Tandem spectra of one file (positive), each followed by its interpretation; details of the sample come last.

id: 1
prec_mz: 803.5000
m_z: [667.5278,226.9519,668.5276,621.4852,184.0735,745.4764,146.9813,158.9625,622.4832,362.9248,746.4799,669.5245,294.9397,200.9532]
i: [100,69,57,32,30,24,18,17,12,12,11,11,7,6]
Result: No annotation. RT 12.2 min.

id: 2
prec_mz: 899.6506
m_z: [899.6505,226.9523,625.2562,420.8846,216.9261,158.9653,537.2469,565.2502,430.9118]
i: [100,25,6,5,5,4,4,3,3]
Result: Unknown. RT 12.0 min.

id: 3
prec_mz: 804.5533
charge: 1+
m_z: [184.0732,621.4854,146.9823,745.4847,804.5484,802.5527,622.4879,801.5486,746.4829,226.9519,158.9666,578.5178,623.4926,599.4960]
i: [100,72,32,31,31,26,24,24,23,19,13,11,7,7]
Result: Composition C44H80NNaO8P+; not identified further. Class: Glycerophospholipids. RT 10.8 min.
Fragment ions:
- 146.9823 C2H5NaO4P+
- 804.5484 C44H80NNaO8P+ (precursor)

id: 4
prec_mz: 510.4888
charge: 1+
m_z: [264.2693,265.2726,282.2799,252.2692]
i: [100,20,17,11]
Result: Head-group and chain ions give ceramide: Cer 18:1;O2/14:0, C32H63NO3, [M+H]+. RT 10.6 min.
Fragment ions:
- 252.2692 C17H34N+
- 264.2693 C18H34N+
- 282.2799 C18H36NO+

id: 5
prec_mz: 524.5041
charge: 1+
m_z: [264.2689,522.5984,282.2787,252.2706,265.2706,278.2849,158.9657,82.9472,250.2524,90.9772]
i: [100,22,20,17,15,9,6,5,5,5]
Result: Cer 18:1;O2/15:0, C33H65NO3, [M+H]+; ceramide by its class-specific fragments. RT 10.9 min.
Fragment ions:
- 250.2524 C17H32N+
- 264.2689 C18H34N+
- 278.2849 C19H36N+
- 282.2787 C18H36NO+

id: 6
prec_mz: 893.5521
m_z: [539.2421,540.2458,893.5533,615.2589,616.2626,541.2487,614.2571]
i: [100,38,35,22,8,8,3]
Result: No confident match or formula. RT 11.0 min.

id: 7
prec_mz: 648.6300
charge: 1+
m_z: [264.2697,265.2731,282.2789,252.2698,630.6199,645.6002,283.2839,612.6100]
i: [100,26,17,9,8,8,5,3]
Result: ceramide; Cer 18:1;O2/24:1; C42H81NO3; [M+H]+. RT 10.2 min.
Fragment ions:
- 252.2698 C17H34N+
- 264.2697 C18H34N+
- 282.2789 C18H36NO+
- 630.6199 C42H80NO2+

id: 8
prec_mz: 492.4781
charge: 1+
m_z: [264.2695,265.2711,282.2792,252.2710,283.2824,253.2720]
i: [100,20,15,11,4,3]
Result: Fragments are those of a ceramide. Mass fits Cer 18:1;O2/14:0, C32H63NO3, as [M+H-H2O]+. RT 10.6 min.
Fragment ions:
- 264.2695 C18H34N+
- 282.2792 C18H36NO+

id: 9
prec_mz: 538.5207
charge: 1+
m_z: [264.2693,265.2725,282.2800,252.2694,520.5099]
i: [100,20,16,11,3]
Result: Head-group and chain ions give ceramide: Cer 18:1;O2/16:0, C34H67NO3, [M+H]+. RT 11.2 min.
Fragment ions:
- 252.2694 C17H34N+
- 264.2693 C18H34N+
- 282.2800 C18H36NO+

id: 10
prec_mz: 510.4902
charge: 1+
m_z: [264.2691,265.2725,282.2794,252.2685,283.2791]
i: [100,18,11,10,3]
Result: [M+H]+ of Cer 18:1;O2/14:0, C32H63NO3 (rule-based lipid annotation). Double-bond positions are not determined. RT 10.6 min.
Fragment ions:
- 252.2685 C17H34N+
- 264.2691 C18H34N+
- 282.2794 C18H36NO+

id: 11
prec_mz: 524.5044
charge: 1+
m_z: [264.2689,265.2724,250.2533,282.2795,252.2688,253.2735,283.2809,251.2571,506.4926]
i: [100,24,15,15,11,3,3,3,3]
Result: Head-group and chain ions give ceramide: Cer 18:1;O2/15:0, C33H65NO3, [M+H]+. RT 10.9 min.
Fragment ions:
- 250.2533 C17H32N+
- 252.2688 C17H34N+
- 264.2689 C18H34N+
- 282.2795 C18H36NO+

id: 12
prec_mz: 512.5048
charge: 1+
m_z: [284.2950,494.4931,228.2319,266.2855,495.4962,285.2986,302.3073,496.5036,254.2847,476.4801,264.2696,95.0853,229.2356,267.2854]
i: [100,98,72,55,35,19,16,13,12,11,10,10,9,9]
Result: Level 3: C32H65NO3 | [M+H]+ | Cer 32:0;O2 or isomer. Class: ceramide. RT 10.8 min.
Fragment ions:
- 95.0853 C7H11+
- 228.2319 C14H30NO+
- 254.2847 C17H36N+
- 266.2855 C18H36N+
- 284.2950 C18H38NO+
- 302.3073 C18H40NO2+
- 494.4931 C32H64NO2+

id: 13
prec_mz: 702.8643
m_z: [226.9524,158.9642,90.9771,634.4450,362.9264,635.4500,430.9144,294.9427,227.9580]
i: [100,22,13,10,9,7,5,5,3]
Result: No confident match or formula. RT 11.9 min.

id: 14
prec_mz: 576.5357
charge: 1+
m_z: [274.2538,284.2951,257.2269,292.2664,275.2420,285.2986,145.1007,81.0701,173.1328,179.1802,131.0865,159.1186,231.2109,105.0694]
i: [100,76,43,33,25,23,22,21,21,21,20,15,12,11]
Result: Likely formula C37H69NO3 ([M+H]+, ion C37H70NO3+). Class: Sphingolipids. RT 11.4 min.
Fragment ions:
- 81.0701 C6H9+
- 105.0694 C8H9+
- 131.0865 C10H11+
- 145.1007 C11H13+
- 173.1328 C13H17+
- 179.1802 C13H23+
- 231.2109 C17H27+
- 257.2269 C19H29+
- 274.2538 C19H32N+
- 284.2951 C18H38NO+

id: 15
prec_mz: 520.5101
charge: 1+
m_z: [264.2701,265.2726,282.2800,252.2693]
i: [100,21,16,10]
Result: Head-group and chain ions give ceramide: Cer 18:1;O2/16:0, C34H67NO3, [M+H-H2O]+. RT 11.3 min.
Fragment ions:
- 252.2693 C17H34N+
- 264.2701 C18H34N+
- 282.2800 C18H36NO+

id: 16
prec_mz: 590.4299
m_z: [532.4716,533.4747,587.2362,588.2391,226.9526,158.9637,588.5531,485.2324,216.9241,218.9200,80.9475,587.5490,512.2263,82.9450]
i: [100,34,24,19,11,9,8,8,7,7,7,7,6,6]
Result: Unknown. RT 10.6 min.

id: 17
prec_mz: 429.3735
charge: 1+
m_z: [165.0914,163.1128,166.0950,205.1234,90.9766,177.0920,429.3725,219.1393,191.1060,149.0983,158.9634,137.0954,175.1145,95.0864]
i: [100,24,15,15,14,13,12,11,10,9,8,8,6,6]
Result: Composition C29H49O2+; not identified further. Class: Prenol lipids. RT 10.6 min.
Fragment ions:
- 95.0864 C7H11+
- 163.1128 C11H15O+
- 165.0914 C10H13O2+
- 177.0920 C11H13O2+
- 191.1060 C12H15O2+
- 205.1234 C13H17O2+
- 219.1393 C14H19O2+
- 429.3725 C29H49O2+ (precursor)
Chance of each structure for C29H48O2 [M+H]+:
- Cc1c(C)c2c(c(C)c1O)CCC(C)(C=CCC(C)CCCC(C)CCCC(C)C)O2 (26%)
- none of these (74%)

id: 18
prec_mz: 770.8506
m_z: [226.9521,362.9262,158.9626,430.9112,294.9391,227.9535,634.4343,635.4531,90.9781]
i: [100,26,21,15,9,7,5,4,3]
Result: Unknown. RT 12.1 min.

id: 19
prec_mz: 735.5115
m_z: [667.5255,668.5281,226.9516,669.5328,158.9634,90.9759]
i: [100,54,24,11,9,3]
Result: No confident match or formula. RT 12.2 min.

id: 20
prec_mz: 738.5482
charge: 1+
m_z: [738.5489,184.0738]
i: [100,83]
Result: ether phosphatidylcholine; PC O-34:5; C42H76NO7P; [M+H]+. RT 10.0 min.
Fragment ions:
- 184.0738 C5H15NO4P+
- 738.5489 C42H77NO7P+ (precursor)

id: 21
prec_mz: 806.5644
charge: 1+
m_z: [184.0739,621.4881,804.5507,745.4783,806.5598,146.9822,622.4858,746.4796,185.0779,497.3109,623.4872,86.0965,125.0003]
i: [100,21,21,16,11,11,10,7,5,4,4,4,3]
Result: Likely formula C46H80NO8P ([M+H]+, ion C46H81NO8P+). Class: Glycerophospholipids. RT 10.4 min.
Fragment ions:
- 184.0739 C5H15NO4P+
- 622.4858 C40H64NO4+

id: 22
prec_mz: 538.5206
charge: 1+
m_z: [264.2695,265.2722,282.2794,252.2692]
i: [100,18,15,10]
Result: Level 3: Cer 18:1;O2/16:0 | C34H67NO3 | [M+H]+. RT 11.3 min.
Fragment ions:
- 252.2692 C17H34N+
- 264.2695 C18H34N+
- 282.2794 C18H36NO+

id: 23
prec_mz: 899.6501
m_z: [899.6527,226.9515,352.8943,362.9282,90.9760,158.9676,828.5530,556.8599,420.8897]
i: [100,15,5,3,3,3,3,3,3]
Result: Unknown. RT 11.9 min.

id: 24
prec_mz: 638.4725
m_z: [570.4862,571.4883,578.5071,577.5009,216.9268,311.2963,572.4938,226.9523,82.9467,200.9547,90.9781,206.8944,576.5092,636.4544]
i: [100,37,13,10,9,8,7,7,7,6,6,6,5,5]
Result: No confident match or formula. RT 10.8 min.

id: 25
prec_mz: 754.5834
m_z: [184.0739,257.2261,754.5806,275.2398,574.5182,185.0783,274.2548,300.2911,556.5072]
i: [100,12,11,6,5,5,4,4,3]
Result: Not annotated. RT 10.2 min.

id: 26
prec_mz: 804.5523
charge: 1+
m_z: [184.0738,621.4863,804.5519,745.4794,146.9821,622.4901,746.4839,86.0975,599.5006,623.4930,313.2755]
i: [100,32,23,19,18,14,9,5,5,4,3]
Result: Lipid PC 38:7 (C46H78NO8P, [M+H]+); chains and positions are not fixed. RT 12.4 min.
Fragment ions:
- 86.0975 C5H12N+
- 184.0738 C5H15NO4P+
- 745.4794 C43H70O8P+

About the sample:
Organism or sample type: Kyphosus
Acquired on: maXis
Preparation in this study: Digesta homogenized in 50% MeOH/H2O (1:20 w/v), extracted at 4 C, dried, reconstituted with sulfadimethoxine internal standard. Kinetex polar C18 column, water/acetonitrile with 0.1% formic acid, Bruker maXis HD qToF, ESI positive, DDA.
Material: gut digesta
Method: polar C18, ESI positive, DDA, maXis HD
Extract: 50% MeOH/H2O
Gut section: midgut 3
Study: Fishgut Samples from Kona June 2019
Keywords: fish, gut, GI tract, pyloric caecum, stomach
Accession: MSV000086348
